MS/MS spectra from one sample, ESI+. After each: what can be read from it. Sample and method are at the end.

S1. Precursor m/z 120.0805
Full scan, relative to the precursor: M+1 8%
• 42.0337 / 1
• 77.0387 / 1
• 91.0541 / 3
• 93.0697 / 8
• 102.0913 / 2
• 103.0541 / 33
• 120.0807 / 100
Ion formula C8H10N+; adduct and structure open. May be an in-source fragment. tR 4.9 min. Collision energy 50.
Peaks: m/z 120.0807 C8H10N+ precursor; m/z 103.0541 C8H7+ (loss of NH3); m/z 93.0697 C7H9+ (loss of HCN); m/z 91.0541 C7H7+ (loss of CH3N)

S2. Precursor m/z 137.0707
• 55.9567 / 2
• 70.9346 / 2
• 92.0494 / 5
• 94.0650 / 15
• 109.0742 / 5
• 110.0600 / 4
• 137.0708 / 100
Ion formula C7H9N2O+; adduct and structure open. tR 4.9 min. Collision energy 50.
Peaks: m/z 137.0708 C7H9N2O+ precursor; m/z 110.0600 C6H8NO+ (loss of HCN); m/z 94.0650 C6H8N+ (loss of HNCO); m/z 92.0494 C6H6N+ (loss of CH3NO)

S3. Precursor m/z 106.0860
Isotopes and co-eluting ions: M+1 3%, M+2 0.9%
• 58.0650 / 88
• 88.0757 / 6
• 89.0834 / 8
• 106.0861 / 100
Likely formula C4H11NO2 ([M+H]+, ion C4H12NO2+). tR 4.9 min. Collision energy 50.
Structure candidates for C4H11NO2 [M+H]+, most likely first: 0.49 2-hydroxy-N,N-dimethylethanamine oxide, C[N+](C)([O-])CCO; 0.51 other
Peaks: m/z 106.0861 C4H12NO2+ precursor; m/z 88.0757 C4H10NO+ (loss of H2O); m/z 58.0650 C3H8N+ (loss of CH4O2)

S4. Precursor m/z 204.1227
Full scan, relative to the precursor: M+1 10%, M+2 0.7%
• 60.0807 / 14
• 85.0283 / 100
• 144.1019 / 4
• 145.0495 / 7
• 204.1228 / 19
Ion formula C9H18NO4+; adduct and structure open. Likely class: Carboxylic acids and derivatives. tR 5.1 min. Collision energy 50.
Peaks: m/z 204.1228 C9H18NO4+ precursor; m/z 145.0495 C6H9O4+ (loss of C3H9N); m/z 85.0283 C4H5O2+; m/z 60.0807 C3H10N+

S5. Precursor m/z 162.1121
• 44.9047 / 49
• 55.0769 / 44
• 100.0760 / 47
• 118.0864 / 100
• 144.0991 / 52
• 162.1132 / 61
Ion formula C7H16NO3+; adduct and structure open. tR 5.1 min. Collision energy 50.
Peaks: m/z 162.1132 C7H16NO3+ precursor; m/z 118.0864 C5H12NO2+ (loss of C2H4O); m/z 100.0760 C5H10NO+ (loss of C2H6O2)

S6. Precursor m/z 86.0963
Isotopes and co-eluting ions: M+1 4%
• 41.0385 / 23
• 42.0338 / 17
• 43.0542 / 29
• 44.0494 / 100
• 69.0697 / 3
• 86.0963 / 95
Ion formula C5H12N+; adduct and structure open. May be an in-source fragment. tR 5.1 min. Collision energy 50.
Peaks: m/z 86.0963 C5H12N+ precursor; m/z 44.0494 C2H6N+ (loss of C3H6); m/z 43.0542 C3H7+ (loss of C2H5N); m/z 42.0338 C2H4N+ (loss of C3H8); m/z 41.0385 C3H5+ (loss of C2H7N)

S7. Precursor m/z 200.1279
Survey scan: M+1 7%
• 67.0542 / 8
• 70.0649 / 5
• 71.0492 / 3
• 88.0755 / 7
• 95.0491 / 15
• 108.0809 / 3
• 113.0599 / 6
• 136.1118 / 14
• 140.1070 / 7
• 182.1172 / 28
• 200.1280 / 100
Likely formula C10H17NO3 ([M+H]+, ion C10H18NO3+). tR 5.2 min. Collision energy 50.
Peaks: m/z 200.1280 C10H18NO3+ precursor; m/z 182.1172 C10H16NO2+ (loss of H2O); m/z 140.1070 C8H14NO+ (loss of C2H4O2); m/z 136.1118 C9H14N+ (loss of CH2O2 + H2O); m/z 113.0599 C6H9O2+ (loss of C4H9NO); m/z 108.0809 C7H10N+ (loss of C3H8O3); m/z 95.0491 C6H7O+; m/z 88.0755 C4H10NO+; m/z 71.0492 C4H7O+; m/z 70.0649 C4H8N+; m/z 67.0542 C5H7+

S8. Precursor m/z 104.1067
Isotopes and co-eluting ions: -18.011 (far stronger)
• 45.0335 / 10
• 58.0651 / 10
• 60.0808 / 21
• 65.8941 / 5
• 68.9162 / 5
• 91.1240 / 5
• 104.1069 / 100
Choline, C[N+](C)(C)CCO; C5H14NO, [M]+. No standard was run. Likely class: Organonitrogen compounds. tR 5.2 min. Collision energy 50.
Structure candidates for C5H14NO [M]+, most likely first: 0.91 Choline, C[N+](C)(C)CCO; 0.09 other
Peaks: m/z 104.1069 C5H14NO+ precursor; m/z 60.0808 C3H10N+ protonated trimethylamine; m/z 58.0651 C3H8N+ dimethyliminium; m/z 45.0335 C2H5O+ (loss of C3H9N)

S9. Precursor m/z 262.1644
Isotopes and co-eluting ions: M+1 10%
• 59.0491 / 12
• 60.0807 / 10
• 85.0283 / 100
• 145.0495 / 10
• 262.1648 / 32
CAR 5:0;O, C12H23NO5, [M+H]+; acylcarnitine by its class-specific fragments. tR 5.3 min. Collision energy 50.
Peaks: m/z 262.1648 C12H24NO5+ precursor; m/z 145.0495 C6H9O4+; m/z 85.0283 C4H5O2+; m/z 60.0807 C3H10N+; m/z 59.0491 C3H7O+

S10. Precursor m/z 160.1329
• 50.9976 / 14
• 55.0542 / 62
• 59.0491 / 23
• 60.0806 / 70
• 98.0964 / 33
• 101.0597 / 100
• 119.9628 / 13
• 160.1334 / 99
Ion formula C8H18NO2+; adduct and structure open. tR 5.3 min. Collision energy 50.
Peaks: m/z 160.1334 C8H18NO2+ precursor; m/z 101.0597 C5H9O2+ (loss of C3H9N); m/z 98.0964 C6H12N+ (loss of C2H6O2); m/z 60.0806 C3H10N+; m/z 59.0491 C3H7O+; m/z 55.0542 C4H7+

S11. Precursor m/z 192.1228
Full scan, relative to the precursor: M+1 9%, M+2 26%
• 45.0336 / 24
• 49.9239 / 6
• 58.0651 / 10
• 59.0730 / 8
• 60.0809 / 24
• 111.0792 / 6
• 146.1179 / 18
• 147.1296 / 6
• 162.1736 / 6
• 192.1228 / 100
Ion formula C8H18NO4+; adduct and structure open. tR 5.3 min. Collision energy 50.
Peaks: m/z 192.1228 C8H18NO4+ precursor; m/z 146.1179 C7H16NO2+ (loss of CH2O2); m/z 60.0809 C3H10N+; m/z 58.0651 C3H8N+; m/z 45.0336 C2H5O+

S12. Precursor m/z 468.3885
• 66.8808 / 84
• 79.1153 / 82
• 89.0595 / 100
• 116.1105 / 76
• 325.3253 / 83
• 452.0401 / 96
Unassigned. tR 5.4 min. Collision energy 50.

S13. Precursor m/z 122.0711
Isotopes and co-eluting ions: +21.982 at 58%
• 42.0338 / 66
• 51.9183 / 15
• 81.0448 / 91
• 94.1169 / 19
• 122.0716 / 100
Ion formula C6H8N3+; adduct and structure open. tR 5.5 min. Collision energy 50.
Peaks: m/z 122.0716 C6H8N3+ precursor; m/z 81.0448 C4H5N2+ (loss of C2H3N); m/z 42.0338 C2H4N+ (loss of C4H4N2)

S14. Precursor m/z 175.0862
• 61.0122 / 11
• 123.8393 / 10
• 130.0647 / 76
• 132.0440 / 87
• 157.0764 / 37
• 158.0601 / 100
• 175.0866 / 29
Ion formula C10H11N2O+; adduct and structure open. May be an in-source fragment. tR 5.6 min. Collision energy 50.
Peaks: m/z 175.0866 C10H11N2O+ precursor; m/z 158.0601 C10H8NO+ (loss of NH3); m/z 157.0764 C10H9N2+ (loss of H2O); m/z 132.0440 C8H6NO+ (loss of C2H5N); m/z 130.0647 C9H8N+ (loss of CH3NO)

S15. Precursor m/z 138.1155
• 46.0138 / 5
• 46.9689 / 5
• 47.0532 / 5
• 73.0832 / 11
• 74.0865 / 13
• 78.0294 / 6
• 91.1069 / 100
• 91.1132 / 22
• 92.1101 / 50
No annotation. tR 5.6 min. Collision energy 50.

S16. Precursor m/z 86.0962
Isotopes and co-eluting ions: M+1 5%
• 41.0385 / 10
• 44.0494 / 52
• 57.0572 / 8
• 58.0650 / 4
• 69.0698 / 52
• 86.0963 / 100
Ion formula C5H12N+; adduct and structure open. May be an in-source fragment. tR 5.6 min. Collision energy 50.
Peaks: m/z 86.0963 C5H12N+ precursor; m/z 69.0698 C5H9+ (loss of NH3); m/z 58.0650 C3H8N+ (loss of C2H4); m/z 44.0494 C2H6N+ (loss of C3H6); m/z 41.0385 C3H5+ (loss of C2H7N)

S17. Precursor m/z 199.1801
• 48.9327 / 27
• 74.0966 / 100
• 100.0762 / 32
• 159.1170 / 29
Likely formula C11H22N2O ([M+H]+, ion C11H23N2O+). Likely class: Organic carbonic acids and derivatives. tR 5.6 min. Collision energy 50.
Structure candidates for C11H22N2O [M+H]+, most likely first: 0.37 3-cyclohexyl-1,1-diethylurea, CCN(CC)C(=O)NC1CCCCC1; 0.63 other
Peaks: m/z 100.0762 C5H10NO+ (loss of C6H13N); m/z 74.0966 C4H12N+

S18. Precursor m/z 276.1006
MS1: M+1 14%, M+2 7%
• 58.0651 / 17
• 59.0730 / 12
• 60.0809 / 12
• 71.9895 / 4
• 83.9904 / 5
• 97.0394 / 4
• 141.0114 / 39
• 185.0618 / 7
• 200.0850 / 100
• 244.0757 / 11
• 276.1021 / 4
C10H18N3O4S+ fits the precursor and fragments; [M+H]+ of C10H17N3O4S. Structure not assigned. tR 5.6 min. Collision energy 50.
Peaks: m/z 276.1021 C10H18N3O4S+ precursor; m/z 244.0757 C9H14N3O3S+ (loss of CH4O); m/z 200.0850 C8H14N3OS+ (loss of C2H4O3); m/z 141.0114 C5H5N2OS+; m/z 83.9904 C3H2NS+; m/z 60.0809 C3H10N+; m/z 58.0651 C3H8N+

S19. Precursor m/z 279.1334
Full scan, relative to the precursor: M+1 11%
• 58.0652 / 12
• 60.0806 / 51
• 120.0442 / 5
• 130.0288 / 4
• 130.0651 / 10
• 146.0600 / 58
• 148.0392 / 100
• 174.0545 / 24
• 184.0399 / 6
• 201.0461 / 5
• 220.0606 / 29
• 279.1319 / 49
Ion formula probably C14H19N2O4+. tR 5.6 min. Collision energy 50.
Peaks: m/z 279.1319 C14H19N2O4+ precursor; m/z 220.0606 C11H10NO4+ (loss of C3H9N); m/z 184.0399 C11H6NO2+ (loss of C3H13NO2); m/z 174.0545 C10H8NO2+; m/z 148.0392 C8H6NO2+; m/z 146.0600 C9H8NO+; m/z 130.0651 C9H8N+; m/z 120.0442 C7H6NO+; m/z 60.0806 C3H10N+; m/z 58.0652 C3H8N+

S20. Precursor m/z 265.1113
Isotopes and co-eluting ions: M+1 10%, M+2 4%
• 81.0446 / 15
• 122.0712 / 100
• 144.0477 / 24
Thiamine, C12H17N4OS, [M]+, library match (level 2). SMILES Cc1ncc(C[n+]2csc(CCO)c2C)c(=N)[nH]1. Compound class: Diazines. tR 5.7 min. Collision energy 50.
Peaks: m/z 144.0477 C6H10NOS+; m/z 122.0712 C6H8N3+ (piece *Cc1cnc(C)[nH]c1=N); m/z 81.0446 C4H5N2+

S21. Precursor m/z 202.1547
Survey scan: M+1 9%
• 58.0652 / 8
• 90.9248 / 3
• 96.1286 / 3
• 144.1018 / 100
Ion formula C9H20N3O2+; adduct and structure open. tR 5.7 min. Collision energy 50.
Peaks: m/z 144.1018 C7H14NO2+ (loss of C2H6N2); m/z 58.0652 C3H8N+

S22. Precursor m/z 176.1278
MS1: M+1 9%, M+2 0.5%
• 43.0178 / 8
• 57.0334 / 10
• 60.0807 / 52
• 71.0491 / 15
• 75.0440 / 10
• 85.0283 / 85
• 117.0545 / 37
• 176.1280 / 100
Ion formula C8H18NO3+; adduct and structure open. tR 5.8 min. Collision energy 50.
Peaks: m/z 176.1280 C8H18NO3+ precursor; m/z 117.0545 C5H9O3+ (loss of C3H9N); m/z 85.0283 C4H5O2+ (loss of C4H13NO); m/z 75.0440 C3H7O2+; m/z 71.0491 C4H7O+; m/z 60.0807 C3H10N+; m/z 57.0334 C3H5O+; m/z 43.0178 C2H3O+

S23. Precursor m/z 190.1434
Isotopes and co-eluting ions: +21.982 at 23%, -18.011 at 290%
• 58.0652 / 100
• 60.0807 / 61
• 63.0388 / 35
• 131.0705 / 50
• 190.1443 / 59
Ion formula C9H20NO3+; adduct and structure open. tR 5.8 min. Collision energy 50.
Peaks: m/z 190.1443 C9H20NO3+ precursor; m/z 131.0705 C6H11O3+ (loss of C3H9N); m/z 60.0807 C3H10N+; m/z 58.0652 C3H8N+

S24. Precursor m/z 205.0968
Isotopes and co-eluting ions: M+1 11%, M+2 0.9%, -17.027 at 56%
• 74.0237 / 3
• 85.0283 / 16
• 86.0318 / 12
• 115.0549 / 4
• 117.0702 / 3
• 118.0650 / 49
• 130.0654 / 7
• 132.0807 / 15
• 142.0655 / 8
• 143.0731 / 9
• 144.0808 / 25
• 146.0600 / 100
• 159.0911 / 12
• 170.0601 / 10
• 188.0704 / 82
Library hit: Tryptophan; C11H12N2O2; [M+H]+; NC(Cc1c[nH]c2ccccc12)C(=O)O. Belongs to Organoheterocyclic compounds > Indoles and derivatives. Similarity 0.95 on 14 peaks. tR 5.9 min. Collision energy 50.
Peaks: m/z 188.0704 C11H10NO2+ (loss of NH3); m/z 170.0601 C11H8NO+ (loss of H2O + NH3); m/z 159.0911 C10H11N2+ tryptophan immonium; m/z 146.0600 C9H8NO+ (loss of C2H5NO); m/z 144.0808 C10H10N+ (loss of CH3NO2); m/z 142.0655 C10H8N+ (loss of CH5NO2); m/z 132.0807 C9H10N+ (piece *Cc1c[nH]c2ccccc12); m/z 130.0654 C9H8N+ indolylmethyl (quinolinium); m/z 118.0650 C8H8N+ (piece *c1c[nH]c2ccccc12); m/z 117.0702 C9H9+ (loss of C2H4N2O2); m/z 115.0549 C9H7+ (loss of C2H6N2O2); m/z 74.0237 C2H4NO2+

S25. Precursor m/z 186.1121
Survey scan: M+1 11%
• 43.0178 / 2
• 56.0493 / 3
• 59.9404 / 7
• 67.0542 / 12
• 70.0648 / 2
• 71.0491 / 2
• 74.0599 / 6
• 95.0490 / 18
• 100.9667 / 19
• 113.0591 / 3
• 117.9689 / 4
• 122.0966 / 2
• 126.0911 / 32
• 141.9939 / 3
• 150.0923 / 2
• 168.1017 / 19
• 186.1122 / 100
Likely formula C9H15NO3 ([M+H]+, ion C9H16NO3+). tR 5.9 min. Collision energy 50.
Structure candidates for C9H15NO3 [M+H]+, most likely first: 0.31 Ecgonine, CN1C2CCC1C(C(=O)O)C(O)C2; 0.69 other
Peaks: m/z 186.1122 C9H16NO3+ precursor; m/z 168.1017 C9H14NO2+ (loss of H2O); m/z 126.0911 C7H12NO+ (loss of C2H4O2); m/z 122.0966 C8H12N+ (loss of CH2O2 + H2O); m/z 113.0591 C6H9O2+ (loss of C3H7NO); m/z 95.0490 C6H7O+ (loss of C3H9NO2); m/z 74.0599 C3H8NO+; m/z 71.0491 C4H7O+; m/z 70.0648 C4H8N+; m/z 67.0542 C5H7+; m/z 56.0493 C3H6N+; m/z 43.0178 C2H3O+

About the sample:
Organism: Homo sapiens (uninfected)
Mass spectrometer: Thermo Orbitrap Exploris 240
Sample metadata: material: red blood cells; health: uninfected; treatment: vehicle (DMSO); time: 8 h; chromatography: HILIC; Atlantis Premier BEH Z-HILIC (100 x 2.1mm, 1.7um)
Study: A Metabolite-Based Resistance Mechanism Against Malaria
